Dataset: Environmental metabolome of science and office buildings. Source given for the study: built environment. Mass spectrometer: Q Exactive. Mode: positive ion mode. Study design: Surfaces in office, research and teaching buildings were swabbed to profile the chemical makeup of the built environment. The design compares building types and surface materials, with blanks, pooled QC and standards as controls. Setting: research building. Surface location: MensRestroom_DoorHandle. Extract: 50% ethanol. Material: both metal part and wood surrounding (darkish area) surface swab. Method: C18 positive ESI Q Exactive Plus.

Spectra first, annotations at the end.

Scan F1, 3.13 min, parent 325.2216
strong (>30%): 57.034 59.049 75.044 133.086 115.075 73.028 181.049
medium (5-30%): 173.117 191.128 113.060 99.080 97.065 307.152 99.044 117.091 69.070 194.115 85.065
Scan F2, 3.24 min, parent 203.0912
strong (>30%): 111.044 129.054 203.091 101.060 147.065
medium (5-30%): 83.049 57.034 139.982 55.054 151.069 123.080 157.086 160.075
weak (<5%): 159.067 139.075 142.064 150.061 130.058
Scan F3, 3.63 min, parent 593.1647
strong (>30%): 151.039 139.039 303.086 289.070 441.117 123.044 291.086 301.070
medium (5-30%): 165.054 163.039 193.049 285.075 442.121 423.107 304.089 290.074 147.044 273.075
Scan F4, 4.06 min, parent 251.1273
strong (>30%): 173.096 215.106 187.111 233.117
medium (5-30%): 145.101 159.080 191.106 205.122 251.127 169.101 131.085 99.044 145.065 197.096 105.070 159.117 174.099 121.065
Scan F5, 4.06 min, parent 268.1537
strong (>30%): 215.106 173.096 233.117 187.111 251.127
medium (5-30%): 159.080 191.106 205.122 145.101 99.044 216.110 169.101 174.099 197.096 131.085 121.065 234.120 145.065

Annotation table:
F1 (325.2216): Ion C15H33O7+, likely [M+H]+ of C15H32O7; structure open.
Structure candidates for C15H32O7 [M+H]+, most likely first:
- CC(O)COCC(COCC(C)OCC(C)O)OCC(C)O, p=12%
- CC(O)COC(C)COCC(O)COC(C)COC(C)CO, p=5%
- something else, p=83%
Assigned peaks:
- 57.034: C3H5O+
- 59.049: C3H7O+
- 69.070: C5H9+
- 73.028: C3H5O2+
- 75.044: C3H7O2+
- 85.065: C5H9O+
- 97.065: C6H9O+
- 99.044: C5H7O2+
- 99.080: C6H11O+
- 113.060: C6H9O2+
- 115.075: C6H11O2+
- 117.091: C6H13O2+
- 133.086: C6H13O3+
- 173.117: C9H17O3+
- 191.128: C9H19O4+
F2 (203.0912): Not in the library, but it fragments like adipic acid (O=C(O)CCCCC(=O)O) offset by +56.0262 = +C3H4O. (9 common, 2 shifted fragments) Likely C9H14O5, observed as [M+H]+. The link is tentative.
Assigned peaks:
- 55.054: C4H7+
- 57.034: C3H5O+
- 83.049: C5H7O+
- 101.060: C5H9O2+
- 111.044: C6H7O2+ (loss of C3H8O3)
- 129.054: C6H9O3+ (loss of C3H6O2)
- 139.075: C8H11O2+ (loss of CH2O2 + H2O)
- 147.065: C6H11O4+ (loss of C3H4O)
- 157.086: C8H13O3+ (loss of CH2O2)
- 203.091: precursor
F3 (593.1647): Ion C31H29O12+, likely [M+H]+ of C31H28O12; structure open. Likely class: Flavonoids. Estimated probability 0.98.
Structure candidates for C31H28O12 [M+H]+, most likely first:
- 8,8'-Methylenebiscatechin, Oc1ccc(C2Oc3c(Cc4c(O)cc(O)c5c4OC(c4ccc(O)c(O)c4)C(O)C5)c(O)cc(O)c3CC2O)cc1O, p=10%
- Oc1ccc(C2Oc3cc(O)c(Cc4c(O)cc(O)c5c4OC(c4ccc(O)c(O)c4)C(O)C5)c(O)c3CC2O)cc1O, p=9%
- Oc1ccc(C2Oc3cc(O)c(Cc4c(O)cc5c(c4O)CC(O)C(c4ccc(O)c(O)c4)O5)c(O)c3CC2O)cc1O, p=8%
- something else, p=73%
Assigned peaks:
- 123.044: C7H7O2+
- 139.039: C7H7O3+
- 147.044: C9H7O2+
- 151.039: C8H7O3+
- 163.039: C9H7O3+
- 165.054: C9H9O3+
- 193.049: C10H9O4+
- 273.075: C15H13O5+
- 285.075: C16H13O5+
- 289.070: C15H13O6+
- 291.086: C15H15O6+
- 301.070: C16H13O6+
- 303.086: C16H15O6+
- 423.107: C23H19O8+
- 441.117: C23H21O9+
F4 (251.1273): The ion is C14H19O4+. Estimated probability 1.00. Possibly an in-source product of F5.
Assigned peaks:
- 99.044: C5H7O2+
- 105.070: C8H9+
- 121.065: C8H9O+
- 131.085: C10H11+
- 145.065: C10H9O+
- 145.101: C11H13+
- 159.080: C11H11O+ (loss of C3H8O3)
- 159.117: C12H15+ (loss of C2H4O4)
- 169.101: C13H13+ (loss of CH6O4)
- 173.096: C12H13O+ (loss of C2H6O3)
- 187.111: C13H15O+ (loss of CH2O2 + H2O)
- 191.106: C12H15O2+ (loss of C2H4O2)
- 197.096: C14H13O+ (loss of 3 H2O)
- 205.122: C13H17O2+ (loss of CH2O2)
- 215.106: C14H15O2+ (loss of 2 H2O)
- 233.117: C14H17O3+ (loss of H2O)
- 251.127: precursor
F5 (268.1537): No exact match. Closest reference: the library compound, C=C1C(=O)OC2C1CCC(C)C1(CCC(=O)O1)C2(C)O ([M+NH4]+ 298.1649), shifted by -30.0106 (-CH2O). (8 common, 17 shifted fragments) Formula C14H18O4, [M+NH4]+. The formula is firmer than the structure.
Assigned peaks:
- 99.044: C5H7O2+
- 131.085: C10H11+
- 145.065: C10H9O+
- 145.101: C11H13+
- 159.080: C11H11O+
- 169.101: C13H13+ (loss of CH9NO4)
- 173.096: C12H13O+ (loss of C2H9NO3)
- 187.111: C13H15O+ (loss of CH7NO3)
- 191.106: C12H15O2+ (loss of C2H7NO2)
- 197.096: C14H13O+ (loss of H9NO3)
- 205.122: C13H17O2+ (loss of CH5NO2)
- 215.106: C14H15O2+ (loss of 2 H2O + NH3)
- 233.117: C14H17O3+ (loss of H2O + NH3)
- 251.127: C14H19O4+ (loss of NH3)
